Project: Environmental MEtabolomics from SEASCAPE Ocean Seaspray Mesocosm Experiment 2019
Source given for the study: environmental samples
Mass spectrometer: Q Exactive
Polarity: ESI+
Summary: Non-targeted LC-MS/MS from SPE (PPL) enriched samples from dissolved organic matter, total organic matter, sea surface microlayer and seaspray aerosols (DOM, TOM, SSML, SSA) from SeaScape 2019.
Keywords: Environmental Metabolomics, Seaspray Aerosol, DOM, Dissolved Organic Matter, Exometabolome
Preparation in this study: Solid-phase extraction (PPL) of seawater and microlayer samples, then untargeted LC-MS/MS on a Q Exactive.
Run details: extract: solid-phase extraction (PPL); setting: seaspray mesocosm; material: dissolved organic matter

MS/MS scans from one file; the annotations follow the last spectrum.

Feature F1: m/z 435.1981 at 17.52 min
95.085 1
107.085 1
119.085 1
121.102 1
149.023 1 C8H5O3+
163.039 2 C9H7O3+
169.120 3 C8H18NaO2+
171.005 31
172.008 1
189.054 1
207.064 1
215.032 2 C10H8NaO4+
289.069 3
363.215 1
403.172 7 C20H28NaO7+ (loss of CH4O)
432.240 1
435.198 100 precursor
Feature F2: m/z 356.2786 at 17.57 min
81.070 6
83.085 2
95.085 6
98.060 3
98.096 3
99.080 6
121.101 2
123.080 6 C8H11O+
140.107 45 C8H14NO+
141.091 7
158.117 100 C8H16NO2+
176.128 55 C8H18NO3+
296.259 2
338.269 15 C20H36NO3+ (loss of H2O)
Feature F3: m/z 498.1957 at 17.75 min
69.070 12 C5H9+
113.023 14 C5H5O3+
117.054 18 C5H9O3+
149.023 8 C8H5O3+
163.039 100 C9H7O3+
181.049 16 C9H9O4+
193.049 4 C10H9O4+
199.096 18 C10H15O4+
207.065 12 C11H11O4+
217.086 6 C13H13O3+
249.112 11 C14H17O4+
283.081 16 C13H15O7+
351.143 4 C18H23O7+
391.138 17 C20H23O8+
Feature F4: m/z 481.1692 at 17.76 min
69.070 11 C5H9+
113.023 15 C5H5O3+
117.054 16 C5H9O3+
149.023 15 C8H5O3+
163.039 100 C9H7O3+
181.049 7 C9H9O4+
193.049 5 C10H9O4+
199.096 13 C10H15O4+
207.064 13 C11H11O4+
217.086 8 C13H13O3+
249.110 5
283.079 7
340.283 6
391.139 13
401.281 4
Feature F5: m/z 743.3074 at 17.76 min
195.062 42 C8H12NaO4+
209.078 22 C9H14NaO4+
213.073 17 C8H14NaO5+
281.099 100 C12H18NaO6+
295.115 56 C13H20NaO6+
299.109 33 C12H20NaO7+
367.136 50 C16H24NaO8+
381.151 44 C17H26NaO8+
385.147 28 C16H26NaO9+
453.172 14 C20H30NaO10+
467.187 20 C21H32NaO10+
471.182 12 C20H32NaO11+
539.207 3
553.222 8
557.214 4
639.259 3
Feature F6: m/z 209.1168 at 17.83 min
57.070 2 C4H9+
68.997 1
71.013 1
83.049 4 C5H7O+
93.070 1 C7H9+
97.064 2 C6H9O+
107.049 2 C7H7O+
107.085 1 C8H11+
109.028 3 C6H5O2+
111.044 10 C6H7O2+ (loss of C6H10O)
121.101 1 C9H13+ (loss of C3H4O3)
125.059 8 C7H9O2+ (loss of C5H8O)
127.075 1 C7H11O2+ (loss of C5H6O)
131.049 1
135.044 3 C8H7O2+ (loss of C4H10O)
135.117 1 C10H15+ (loss of C2H2O3)
145.101 2 C11H13+ (loss of CH2O2 + H2O)
149.096 2 C10H13O+ (loss of C2H4O2)
153.054 12 C8H9O3+ (loss of C4H8)
153.127 1
163.112 6 C11H15O+ (loss of CH2O2)
165.091 1 C10H13O2+ (loss of C2H4O)
181.102 1
181.122 19 C11H17O2+ (loss of CO)
191.106 12 C12H15O2+ (loss of H2O)
193.086 3 C11H13O3+ (loss of CH4)
194.109 1
209.117 100 precursor
Feature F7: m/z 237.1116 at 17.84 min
57.070 3
83.049 3
109.028 2
111.044 26 C6H7O2+
111.080 4 C7H11O+
125.023 3
125.059 8 C7H9O2+
129.054 5 C6H9O3+
135.044 4 C8H7O2+
139.039 3
149.096 3
153.054 35 C8H9O3+ (loss of C5H8O)
163.039 4
163.112 6 C11H15O+ (loss of C2H2O3)
177.091 3
181.049 29 C9H9O4+ (loss of C4H8)
181.122 11 C11H17O2+ (loss of C2O2)
191.106 27 C12H15O2+ (loss of CH2O2)
195.101 5 C11H15O3+ (loss of C2H2O)
209.117 100 C12H17O3+ (loss of CO)
219.101 9 C13H15O3+ (loss of H2O)
237.109 19 precursor
Feature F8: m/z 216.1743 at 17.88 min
132.081 2 C9H10N+ (loss of C6H12)
158.096 2 C11H12N+ (loss of C4H10)
160.112 1
173.120 1
174.127 24 C12H16N+ (loss of C3H6)
216.174 100 precursor
Feature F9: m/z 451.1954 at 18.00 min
69.070 29 C5H9+
85.028 3
113.023 41 C5H5O3+
131.034 3
149.023 44 C8H5O3+
163.039 100 C9H7O3+
167.034 9 C8H7O4+
181.049 19 C9H9O4+
199.096 31 C10H15O4+
217.086 15 C13H13O3+
235.096 13 C13H15O4+
249.112 13 C14H17O4+
253.107 64 C13H17O5+
321.169 10 C18H25O5+
Feature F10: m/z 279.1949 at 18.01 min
95.085 13 C7H11+
107.085 18 C8H11+
119.085 12 C9H11+
121.065 18 C8H9O+
121.101 19 C9H13+
131.085 11 C10H11+
135.080 17 C9H11O+
135.117 24 C10H15+
145.101 47 C11H13+
147.117 16 C11H15+
149.096 24 C10H13O+
159.117 33 C12H15+
163.112 95 C11H15O+
177.127 15 C12H17O+
177.164 14 C13H21+
179.107 13 C11H15O2+
187.148 26 C14H19+ (loss of C3H8O3)
191.106 38 C12H15O2+ (loss of C5H12O)
191.179 14 C14H23+ (loss of C3H4O3)
193.122 29 C12H17O2+ (loss of C5H10O)
201.164 47 C15H21+ (loss of C2H6O3)
205.122 20 C13H17O2+ (loss of C4H10O)
205.159 80 C14H21O+ (loss of C3H6O2)
219.174 100 C15H23O+ (loss of C2H4O2)
229.158 35 C16H21O+ (loss of CH6O2)
247.169 88 C16H23O2+ (loss of CH4O)
261.185 16 C17H25O2+ (loss of H2O)
279.196 81 precursor
Feature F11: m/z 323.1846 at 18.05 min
115.039 9 C5H7O3+
149.023 4 C8H5O3+
163.038 3
172.112 6
189.054 2
193.049 2
207.065 3
207.101 7 C12H15O3+
209.153 2
217.086 2
231.137 3
263.164 100 C16H23O3+ (loss of C2H4O2)
291.159 76 C17H23O4+ (loss of CH4O)
Feature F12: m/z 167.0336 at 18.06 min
75.984 2
79.054 10 C6H7+ (loss of C2O4)
80.921 2
81.044 3
97.064 3
107.049 5
107.085 5
111.080 4
121.064 5
121.101 6
122.071 18
125.059 7
125.096 2
135.044 5
139.075 4
139.098 23
140.081 2
148.013 2
149.023 100 C8H5O3+ (loss of H2O)
149.060 5
149.096 6
150.065 3
152.062 11
165.069 8
Feature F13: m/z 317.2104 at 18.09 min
149.096 5 C10H13O+
161.096 1 C11H13O+
163.111 1 C11H15O+
175.112 4 C12H15O+
189.127 1 C13H17O+
201.127 1 C14H17O+
215.143 1 C15H19O+
243.211 1
253.194 1 C19H25+ (loss of CH2O2 + H2O)
271.205 13 C19H27O+ (loss of CH2O2)
272.209 2
299.200 1 C20H27O2+ (loss of H2O)
317.211 100 precursor
Feature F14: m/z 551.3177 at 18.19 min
195.099 9 C9H16NaO3+
253.104 10 C11H18NaO5+
277.178 2
281.099 3
303.192 7 C17H28NaO3+
317.173 3
321.204 73 C17H30NaO4+
322.206 5
335.183 30 C17H28NaO5+
335.218 2
336.188 2
357.204 2
407.203 13 C20H32NaO7+
425.215 45 C20H34NaO8+
426.220 4
429.260 3
443.277 6 C27H39O5+
447.234 5 C23H36NaO7+
461.287 44 C25H42NaO6+ (loss of C3H6O3)
462.290 4
519.294 8
533.309 10
534.317 2
551.319 100 precursor
Feature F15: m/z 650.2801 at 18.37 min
59.049 16 C3H7O+
69.069 6 C5H9+
73.064 15 C4H9O+
117.054 79 C5H9O3+
149.023 100 C8H5O3+
163.039 60 C9H7O3+
189.054 20 C11H9O3+
193.049 12 C10H9O4+
207.065 21 C11H11O4+
217.085 25 C13H13O3+
235.095 16
275.126 11
283.082 20
351.142 13 C18H23O7+
351.178 6
383.111 15 C21H19O7+
385.128 8 C21H21O7+
401.120 14
415.138 70 C22H23O8+
427.135 12
441.154 21 C24H25O8+
499.152 5
Feature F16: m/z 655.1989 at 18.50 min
69.069 4 C5H9+
117.054 6 C5H9O3+
149.023 13 C8H5O3+
163.039 21 C9H7O3+
193.049 6 C10H9O4+
207.065 8 C11H11O4+
217.086 37 C13H13O3+
218.088 4
257.077 3 C13H14NaO4+
283.081 25 C13H15O7+
305.063 23 C13H14NaO7+
306.064 3
351.143 39 C18H23O7+
352.148 6
373.125 21 C18H22NaO7+
374.128 5
451.300 5
452.305 11
453.307 6
539.151 31 C26H28NaO11+
540.151 7
655.199 100 precursor
Feature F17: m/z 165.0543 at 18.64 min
91.054 1 C7H7+ (loss of C2H2O3)
119.049 1 C8H7O+ (loss of CH2O2)
123.044 11 C7H7O2+ (loss of C2H2O)
137.060 3 C8H9O2+ (loss of CO)
147.044 1 C9H7O2+ (loss of H2O)
165.053 100 precursor
Feature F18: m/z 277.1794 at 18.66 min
57.070 13 C4H9+
109.100 8 C8H13+
121.065 12 C8H9O+
121.100 10 C9H13+
133.064 11 C9H9O+
135.080 16 C9H11O+
137.059 12 C8H9O2+
147.116 9 C11H15+
161.059 25 C10H9O2+
161.096 20 C11H13O+
163.075 60 C10H11O2+
175.111 24 C12H15O+
177.128 15 C12H17O+
189.126 8 C13H17O+ (loss of C4H8O2)
203.106 31 C13H15O2+ (loss of C4H10O)
203.141 9
217.122 16 C14H17O2+ (loss of C3H8O)
217.158 13 C15H21O+ (loss of C2H4O2)
219.137 100 C14H19O2+ (loss of C3H6O)
221.116 34 C13H17O3+ (loss of C4H8)
235.112 11
249.127 13
249.162 8
253.006 10
259.168 24 C17H23O2+ (loss of H2O)
262.133 9
263.022 15
277.179 41 precursor
Feature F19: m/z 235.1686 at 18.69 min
57.070 2 C4H9+
123.044 1
149.023 3
161.096 1
161.133 1
175.148 1 C13H19+ (loss of C2H4O2)
179.106 21 C11H15O2+ (loss of C4H8)
207.117 1
207.174 1
217.158 1
219.136 1
220.124 1
235.169 100 precursor
Feature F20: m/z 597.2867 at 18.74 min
111.044 4 C6H7O2+
115.075 3
129.054 13 C6H9O3+
143.070 7 C7H11O3+
161.081 7 C7H13O4+
183.062 2
215.128 54 C11H19O4+
216.131 6
237.109 3
383.167 91 C17H28NaO8+
384.171 18
385.173 3
415.233 2
437.214 36 C21H34NaO8+
438.218 9
597.287 100 precursor
Feature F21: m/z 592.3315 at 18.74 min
83.049 3
111.044 7 C6H7O2+
115.075 6 C6H11O2+
129.054 22 C6H9O3+
137.096 2
143.070 10 C7H11O3+
147.065 2
161.081 12 C7H13O4+
184.169 4
201.112 4 C10H17O4+
215.127 100 C11H19O4+
216.131 10
255.159 4
415.231 8 C21H35O8+
Feature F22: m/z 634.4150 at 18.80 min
57.070 9 C4H9+
59.049 3
87.044 37 C4H7O2+
89.059 13 C4H9O2+
103.039 100 C4H7O3+
103.075 4 C5H11O2+
121.065 25 C8H9O+
125.000 5
131.070 13 C6H11O3+
133.086 12 C6H13O3+
135.081 7 C9H11O+
147.065 8 C6H11O4+
147.080 13 C10H11O+
149.096 5 C10H13O+
163.097 4 C7H15O4+
163.112 6 C11H15O+
165.090 14 C10H13O2+
169.026 2
190.900 2
209.118 5 C12H17O3+
225.912 2
233.190 51 C16H25O+
277.216 37 C18H29O2+
615.882 2

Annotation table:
F1 (435.1981): Ion C21H32NaO8+, likely [M+Na]+ of C21H32O8; structure open. Class: Benzene and substituted derivatives.
F2 (356.2786): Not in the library, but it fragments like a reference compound (CC(C)CC1NC(=O)CCCCCCCC(C)OC(=O)CC1O) offset by +28.0313 = +C2H4. Likely C20H37NO4, observed as [M+H]+. Treat the relationship as a lead only.
F3 (498.1957): Ion C23H32NO11+, likely [M+NH4]+ of C23H28O11; structure open.
F4 (481.1692): Ion formula C23H29O11+; adduct and structure open. Another ion of the same compound would help confirm this.
F5 (743.3074): Ion C33H52NaO17+, likely [M+Na]+ of C33H52O17; structure open.
Ranked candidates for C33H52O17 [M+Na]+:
  COC(=O)CC(C)OC(=O)CC(C)OC(=O)CC(C)OC(=O)CC(C)OC(=O)CC(C)OC(=O)CC(C)OC(=O)CC(C)OC(=O)CC(C)O (in silico) (0.16)
  none of these (0.84)
F6 (209.1168): Ion formula C12H17O3+; adduct and structure open.
F7 (237.1116): Ion formula C13H17O4+; adduct and structure open.
F8 (216.1743): Ion formula C15H22N+; adduct and structure open.
F9 (451.1954): Ion formula C23H31O9+; adduct and structure open. Class: Benzene and substituted derivatives.
F10 (279.1949): Ion formula C17H27O3+; adduct and structure open.
F11 (323.1846): Ion C18H27O5+, likely [M+H]+ of C18H26O5; structure open.
F12 (167.0336): Ion C8H7O4+, likely [M+H]+ of C8H6O4; structure open.
Ranked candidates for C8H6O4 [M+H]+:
  Terephthalic acid, O=C(O)c1ccc(C(=O)O)cc1 (0.30)
  Piperonylic Acid, O=C(O)c1ccc2c(c1)OCO2 (0.04)
  none of these (0.66)
F13 (317.2104): Ion formula C20H29O3+; adduct and structure open. Class: Prenol lipids.
F14 (551.3177): Ion C28H48NaO9+, likely [M+Na]+ of C28H48O9; structure open.
F15 (650.2801): Ion C32H44NO13+, likely [M+NH4]+ of C32H40O13; structure open. Class: Carboxylic acids and derivatives.
F16 (655.1989): Ion C31H36NaO14+, likely [M+Na]+ of C31H36O14; structure open.
F17 (165.0543): Ion formula C9H9O3+; adduct and structure open.
F18 (277.1794): Ion formula C17H25O3+; adduct and structure open.
F19 (235.1686): Ion formula C15H23O2+; adduct and structure open.
F20 (597.2867): Ion C28H46NaO12+, likely [M+Na]+ of C28H46O12; structure open.
F21 (592.3315): Ion C28H50NO12+, likely [M+NH4]+ of C28H46O12; structure open.
F22 (634.4150): Ion C32H60NO11+, likely [M+NH4]+ of C32H56O11; structure open. Class: Benzene and substituted derivatives.
Ranked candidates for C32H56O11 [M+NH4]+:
  CC(C)(C)CC(C)(C)c1ccc(OCCOCCOCCOCCOCCOCCOCCOCCOCC(=O)O)cc1 (in silico) (0.09)
  CCCCCCCCc1ccccc1OCCOCCOCCOCCOCCOCCOCCOCCOCC(=O)O (0.06)
  CCCCCCCCc1ccc(OCCOCCOCCOCCOCCOCCOCCOCCOCC(=O)O)cc1 (0.03)
  none of these (0.82)
